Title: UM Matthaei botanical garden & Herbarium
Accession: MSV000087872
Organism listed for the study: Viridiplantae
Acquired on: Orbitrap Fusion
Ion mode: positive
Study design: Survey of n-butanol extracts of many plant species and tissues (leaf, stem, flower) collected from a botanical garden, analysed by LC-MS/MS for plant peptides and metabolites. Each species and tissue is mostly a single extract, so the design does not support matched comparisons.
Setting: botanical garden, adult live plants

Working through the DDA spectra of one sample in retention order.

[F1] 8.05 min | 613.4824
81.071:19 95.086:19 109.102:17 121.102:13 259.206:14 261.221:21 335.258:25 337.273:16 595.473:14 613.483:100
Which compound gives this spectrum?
The ion is C39H65O5+. Likely class: Glycerolipids. (p = 1.00).
Peaks:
  613.483 C39H65O5+ (precursor)
  595.473 C39H63O4+
  337.273 C21H37O3+
  335.258 C21H35O3+
  261.221 C18H29O+
  259.206 C18H27O+
  121.102 C9H13+
  109.102 C8H13+
  95.086 C7H11+
  81.071 C6H9+

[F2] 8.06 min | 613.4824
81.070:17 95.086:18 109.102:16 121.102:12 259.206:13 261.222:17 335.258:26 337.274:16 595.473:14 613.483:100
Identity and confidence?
The ion is C39H65O5+. Likely class: Glycerolipids. (p = 1.00).
Peaks:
  613.483 C39H65O5+ (precursor)
  595.473 C39H63O4+
  337.274 C21H37O3+
  335.258 C21H35O3+
  261.222 C18H29O+
  259.206 C18H27O+
  121.102 C9H13+
  109.102 C8H13+
  95.086 C7H11+
  81.070 C6H9+

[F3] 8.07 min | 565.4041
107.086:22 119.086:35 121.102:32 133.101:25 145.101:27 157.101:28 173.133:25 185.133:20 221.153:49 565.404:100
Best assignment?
The ion is C40H53O2+. Likely class: Prenol lipids. (p = 0.99).
Peaks:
  565.404 C40H53O2+ (precursor)
  221.153 C14H21O2+
  185.133 C14H17+
  173.133 C13H17+
  157.101 C12H13+
  145.101 C11H13+
  133.101 C10H13+
  121.102 C9H13+
  119.086 C9H11+
  107.086 C8H11+
Possible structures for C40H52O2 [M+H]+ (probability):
  Alloxanthin, CC(C#CC1=C(C)CC(O)CC1(C)C)=CC=CC(C)=CC=CC=C(C)C=CC=C(C)C#CC1=C(C)CC(O)CC1(C)C 7%
  CC(C#CC1=C(C)C=CCC1(C)C)=CC=CC(C)=CC=CC=C(C)C=CC=C(C)C=CC12OC(CC1(C)C)CC2(C)O (in silico) 3%
  none of these 90%

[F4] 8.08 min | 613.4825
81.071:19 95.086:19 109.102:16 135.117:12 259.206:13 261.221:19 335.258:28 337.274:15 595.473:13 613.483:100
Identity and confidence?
The ion is C39H65O5+. Likely class: Glycerolipids. (p = 1.00).
Peaks:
  613.483 C39H65O5+ (precursor)
  595.473 C39H63O4+
  337.274 C21H37O3+
  335.258 C21H35O3+
  261.221 C18H29O+
  259.206 C18H27O+
  135.117 C10H15+
  109.102 C8H13+
  95.086 C7H11+
  81.071 C6H9+

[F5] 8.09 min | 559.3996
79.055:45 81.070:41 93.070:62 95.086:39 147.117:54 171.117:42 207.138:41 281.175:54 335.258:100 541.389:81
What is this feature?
Best ion formula, uncertain: C34H55O6+. (p = 0.81).
Peaks:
  541.389 C34H53O5+
  335.258 C21H35O3+
  281.175 C16H25O4+
  207.138 C13H19O2+
  171.117 C13H15+
  147.117 C11H15+
  95.086 C7H11+
  93.070 C7H9+
  81.070 C6H9+
  79.055 C6H7+

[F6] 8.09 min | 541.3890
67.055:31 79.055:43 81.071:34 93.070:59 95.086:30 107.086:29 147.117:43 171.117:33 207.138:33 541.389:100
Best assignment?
The ion is C34H53O5+. (p = 0.98).
Peaks:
  541.389 C34H53O5+ (precursor)
  207.138 C13H19O2+
  171.117 C13H15+
  147.117 C11H15+
  107.086 C8H11+
  95.086 C7H11+
  93.070 C7H9+
  81.071 C6H9+
  79.055 C6H7+
  67.055 C5H7+

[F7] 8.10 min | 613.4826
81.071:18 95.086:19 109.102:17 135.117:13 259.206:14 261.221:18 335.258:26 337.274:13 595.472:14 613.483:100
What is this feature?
The ion is C39H65O5+. Likely class: Glycerolipids. (p = 1.00).
Peaks:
  613.483 C39H65O5+ (precursor)
  595.472 C39H63O4+
  337.274 C21H37O3+
  335.258 C21H35O3+
  261.221 C18H29O+
  259.206 C18H27O+
  135.117 C10H15+
  109.102 C8H13+
  95.086 C7H11+
  81.071 C6H9+

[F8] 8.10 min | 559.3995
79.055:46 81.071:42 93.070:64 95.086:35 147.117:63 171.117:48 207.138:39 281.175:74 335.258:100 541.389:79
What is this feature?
Best ion formula, uncertain: C34H55O6+. (p = 0.81).
Peaks:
  541.389 C34H53O5+
  335.258 C21H35O3+
  281.175 C16H25O4+
  207.138 C13H19O2+
  171.117 C13H15+
  147.117 C11H15+
  95.086 C7H11+
  93.070 C7H9+
  81.071 C6H9+
  79.055 C6H7+

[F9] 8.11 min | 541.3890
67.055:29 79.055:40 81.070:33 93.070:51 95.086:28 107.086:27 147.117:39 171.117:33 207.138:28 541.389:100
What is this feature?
The ion is C34H53O5+. (p = 0.98).
Peaks:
  541.389 C34H53O5+ (precursor)
  207.138 C13H19O2+
  171.117 C13H15+
  147.117 C11H15+
  107.086 C8H11+
  95.086 C7H11+
  93.070 C7H9+
  81.070 C6H9+
  79.055 C6H7+
  67.055 C5H7+

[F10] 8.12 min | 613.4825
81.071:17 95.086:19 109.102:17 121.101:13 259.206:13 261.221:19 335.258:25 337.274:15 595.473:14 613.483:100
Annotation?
The ion is C39H65O5+. Likely class: Glycerolipids. (p = 1.00).
Peaks:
  613.483 C39H65O5+ (precursor)
  595.473 C39H63O4+
  337.274 C21H37O3+
  335.258 C21H35O3+
  261.221 C18H29O+
  259.206 C18H27O+
  121.101 C9H13+
  109.102 C8H13+
  95.086 C7H11+
  81.071 C6H9+

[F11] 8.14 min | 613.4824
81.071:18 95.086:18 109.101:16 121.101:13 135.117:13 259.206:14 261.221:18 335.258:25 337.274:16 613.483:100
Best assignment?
The ion is C39H65O5+. Likely class: Glycerolipids. (p = 1.00).
Peaks:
  613.483 C39H65O5+ (precursor)
  337.274 C21H37O3+
  335.258 C21H35O3+
  261.221 C18H29O+
  259.206 C18H27O+
  135.117 C10H15+
  121.101 C9H13+
  109.101 C8H13+
  95.086 C7H11+
  81.071 C6H9+

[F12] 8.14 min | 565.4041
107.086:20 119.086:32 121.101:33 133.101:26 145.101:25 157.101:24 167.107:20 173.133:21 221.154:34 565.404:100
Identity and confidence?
The ion is C40H53O2+. Likely class: Prenol lipids. (p = 0.99).
Peaks:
  565.404 C40H53O2+ (precursor)
  221.154 C14H21O2+
  173.133 C13H17+
  167.107 C10H15O2+
  157.101 C12H13+
  145.101 C11H13+
  133.101 C10H13+
  121.101 C9H13+
  119.086 C9H11+
  107.086 C8H11+

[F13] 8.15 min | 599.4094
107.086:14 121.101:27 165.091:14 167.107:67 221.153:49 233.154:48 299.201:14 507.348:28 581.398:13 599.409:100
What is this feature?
The ion is C40H55O4+. Likely class: Prenol lipids. (p = 0.95).
Peaks:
  599.409 C40H55O4+ (precursor)
  507.348 C33H47O4+
  299.201 C20H27O2+
  233.154 C15H21O2+
  221.153 C14H21O2+
  167.107 C10H15O2+
  165.091 C10H13O2+
  121.101 C9H13+
  107.086 C8H11+

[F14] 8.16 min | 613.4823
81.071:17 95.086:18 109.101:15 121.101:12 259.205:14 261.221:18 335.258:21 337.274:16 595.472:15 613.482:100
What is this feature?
The ion is C39H65O5+. Likely class: Glycerolipids. (p = 1.00).
Peaks:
  613.482 C39H65O5+ (precursor)
  595.472 C39H63O4+
  337.274 C21H37O3+
  335.258 C21H35O3+
  261.221 C18H29O+
  259.205 C18H27O+
  121.101 C9H13+
  109.101 C8H13+
  95.086 C7H11+
  81.071 C6H9+

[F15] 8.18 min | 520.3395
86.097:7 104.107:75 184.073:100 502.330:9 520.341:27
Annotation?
Lipid: LPC 18:2 (C26H50NO7P, [M+H]+). The chain is known only by its carbons and double bonds.
Peaks:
  520.341 C26H51NO7P+ (precursor)
  502.330 C26H49NO6P+
  184.073 C5H15NO4P+
  104.107 C5H14NO+
  86.097 C5H12N+

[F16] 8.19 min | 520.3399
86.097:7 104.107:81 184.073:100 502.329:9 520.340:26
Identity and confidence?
LPC 18:2, C26H50NO7P, [M+H]+; lysophosphatidylcholine by its class-specific fragments. Double-bond position and branching are not determined.
Peaks:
  520.340 C26H51NO7P+ (precursor)
  502.329 C26H49NO6P+
  184.073 C5H15NO4P+
  104.107 C5H14NO+
  86.097 C5H12N+

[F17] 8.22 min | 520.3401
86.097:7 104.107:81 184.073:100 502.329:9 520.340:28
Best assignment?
lysophosphatidylcholine; LPC 18:2; C26H50NO7P; [M+H]+.
Peaks:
  520.340 C26H51NO7P+ (precursor)
  502.329 C26H49NO6P+
  184.073 C5H15NO4P+
  104.107 C5H14NO+
  86.097 C5H12N+

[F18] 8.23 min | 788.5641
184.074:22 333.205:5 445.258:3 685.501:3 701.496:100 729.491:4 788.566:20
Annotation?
No annotation.

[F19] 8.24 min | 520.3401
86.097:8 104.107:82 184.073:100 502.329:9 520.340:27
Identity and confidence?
[M+H]+ of LPC 18:2, C26H50NO7P (rule-based lipid annotation).
Peaks:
  520.340 C26H51NO7P+ (precursor)
  502.329 C26H49NO6P+
  184.073 C5H15NO4P+
  104.107 C5H14NO+
  86.097 C5H12N+

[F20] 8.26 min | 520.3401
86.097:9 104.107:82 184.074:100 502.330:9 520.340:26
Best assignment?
Fragments are those of a lysophosphatidylcholine. Mass fits LPC 18:2, C26H50NO7P, as [M+H]+.
Peaks:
  520.340 C26H51NO7P+ (precursor)
  502.330 C26H49NO6P+
  184.074 C5H15NO4P+
  104.107 C5H14NO+
  86.097 C5H12N+
